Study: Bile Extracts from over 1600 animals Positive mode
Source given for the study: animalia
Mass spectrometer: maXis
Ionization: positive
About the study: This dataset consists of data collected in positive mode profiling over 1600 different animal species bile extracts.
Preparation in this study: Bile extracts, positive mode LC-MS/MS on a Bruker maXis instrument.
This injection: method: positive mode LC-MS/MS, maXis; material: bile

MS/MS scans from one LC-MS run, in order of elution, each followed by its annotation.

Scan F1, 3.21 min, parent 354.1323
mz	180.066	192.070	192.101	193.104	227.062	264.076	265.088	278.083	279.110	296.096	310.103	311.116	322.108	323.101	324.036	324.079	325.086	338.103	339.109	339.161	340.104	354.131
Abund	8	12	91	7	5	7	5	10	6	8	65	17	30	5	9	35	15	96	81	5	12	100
ion	C9H10NO3+	-	C11H14NO2+	-	-	-	-	C17H12NO3+ (C3H8O2 lost)	-	-	-	-	C19H16NO4+ (CH4O lost)	-	-	-	-	C19H16NO5+ (CH4 lost)	-	-	-	C20H20NO5+ (precursor)
Interpretation: Ion formula C20H20NO5+; adduct and structure open.

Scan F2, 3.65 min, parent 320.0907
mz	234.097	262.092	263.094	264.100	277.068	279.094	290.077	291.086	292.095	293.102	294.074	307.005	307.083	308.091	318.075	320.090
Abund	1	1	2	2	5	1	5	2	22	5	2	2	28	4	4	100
ion	-	-	-	C17H14NO2+ (C2O2 lost)	-	-	-	-	C18H14NO3+ (CO lost)	-	C17H12NO4+ (C2H2 lost)	-	-	-	-	C19H14NO4+ (precursor)
Interpretation: Ion formula C19H14NO4+; adduct and structure open. Possibly formed in the source.

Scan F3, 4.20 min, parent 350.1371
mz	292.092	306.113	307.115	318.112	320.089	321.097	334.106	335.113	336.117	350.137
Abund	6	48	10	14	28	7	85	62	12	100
ion	-	C19H16NO3+ (C2H4O lost)	-	C20H16NO3+ (CH4O lost)	C19H14NO4+ (C2H6 lost)	-	C20H16NO4+ (CH4 lost)	-	-	C21H20NO4+ (precursor)
Interpretation: 13-Methylberberine, C21H20NO4, [M]+, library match (level 2). SMILES COc1ccc2c(C)c3[n+](cc2c1OC)CCc1cc2c(cc1-3)OCO2 No standard was run, so an isomer is possible. (Protoberberine alkaloids and derivatives)

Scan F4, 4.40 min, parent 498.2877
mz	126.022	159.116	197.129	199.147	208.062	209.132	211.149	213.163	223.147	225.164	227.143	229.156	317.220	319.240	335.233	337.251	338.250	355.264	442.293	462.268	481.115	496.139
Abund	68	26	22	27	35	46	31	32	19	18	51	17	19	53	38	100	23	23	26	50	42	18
ion	C2H8NO3S+	C12H15+	-	C15H19+	-	C16H17+	C16H19+	C16H21+	C17H19+	C17H21+	C16H19O+	-	-	C24H31+	C24H31O+	C24H33O+	-	-	-	C26H40NO4S+ (2 H2O lost)	-	-
Interpretation: Ion formula C26H44NO6S+; adduct and structure open. Likely class: Steroids and steroid derivatives.

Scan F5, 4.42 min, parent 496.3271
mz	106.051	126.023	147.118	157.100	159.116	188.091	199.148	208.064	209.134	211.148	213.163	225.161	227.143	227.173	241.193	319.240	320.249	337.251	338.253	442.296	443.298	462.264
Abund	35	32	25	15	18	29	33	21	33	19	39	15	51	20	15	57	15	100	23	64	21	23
ion	C3H8NO3+	-	C11H15+	C12H13+	C12H15+	C8H14NO4+	C15H19+	-	C16H17+	C16H19+	C16H21+	C17H21+	C16H19O+	-	C18H25+	C24H31+	-	C24H33O+	-	C27H40NO4+ (3 H2O lost)	-	-
Interpretation: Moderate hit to Ser-CA, CC(CCC(=O)NC(CO)C(=O)O)C1CCC2C3C(O)CC4CC(O)CCC4(C)C3CC(O)C12C; C27H45NO7 as [M+H]+. The formula is firmer than the structure. Class: Lipids and lipid-like molecules / Steroids and steroid derivatives.

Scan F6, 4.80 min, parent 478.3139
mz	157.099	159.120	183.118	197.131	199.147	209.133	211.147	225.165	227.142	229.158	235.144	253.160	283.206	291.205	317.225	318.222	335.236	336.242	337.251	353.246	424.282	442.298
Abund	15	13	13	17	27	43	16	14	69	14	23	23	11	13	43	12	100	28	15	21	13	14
ion	-	-	C14H15+	C15H17+	C15H19+	C16H17+	C16H19+	C17H21+	C16H19O+	C16H21O+	-	C18H21O+	C20H27O+	-	C24H29+	-	C24H31O+	-	C24H33O+	C24H33O2+	C27H38NO3+ (3 H2O lost)	C27H40NO4+ (2 H2O lost)
Interpretation: C27H44NO6+; most likely C27H43NO6 as [M+H]+. No structure assigned. Likely class: Steroids and steroid derivatives.
Candidates for C27H43NO6 [M+H]+, with the chance of each: CC(NC(=O)CCC(C)C1CCC2C3C(=O)CC4CC(O)CCC4(C)C3CC(O)C12C)C(=O)O (in silico), p=13%; CC(CCC(=O)N(C)CC(=O)O)C1CCC2C3C(=O)CC4CC(O)CCC4(C)C3CC(O)C12C (in silico), p=3%; something else, p=84%

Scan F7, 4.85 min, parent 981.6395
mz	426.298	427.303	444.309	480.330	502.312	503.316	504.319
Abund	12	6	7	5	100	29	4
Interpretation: Ion formula probably C54H90N2NaO12+. Likely class: Steroids and steroid derivatives.

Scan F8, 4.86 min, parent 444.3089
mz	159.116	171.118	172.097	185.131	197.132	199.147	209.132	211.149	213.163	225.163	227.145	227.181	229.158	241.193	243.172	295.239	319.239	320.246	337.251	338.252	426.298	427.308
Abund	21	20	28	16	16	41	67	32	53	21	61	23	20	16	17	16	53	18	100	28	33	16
ion	C12H15+	C13H15+	C8H14NO3+	C14H17+	C15H17+	C15H19+	C16H17+	C16H19+	C16H21+	C17H21+	C16H19O+	C17H23+	C16H21O+	C18H25+	C17H23O+	-	C24H31+	-	C24H33O+	-	C27H40NO3+ (H2O lost)	-
Interpretation: Ion formula C27H42NO4+; adduct and structure open. Likely class: Steroids and steroid derivatives.
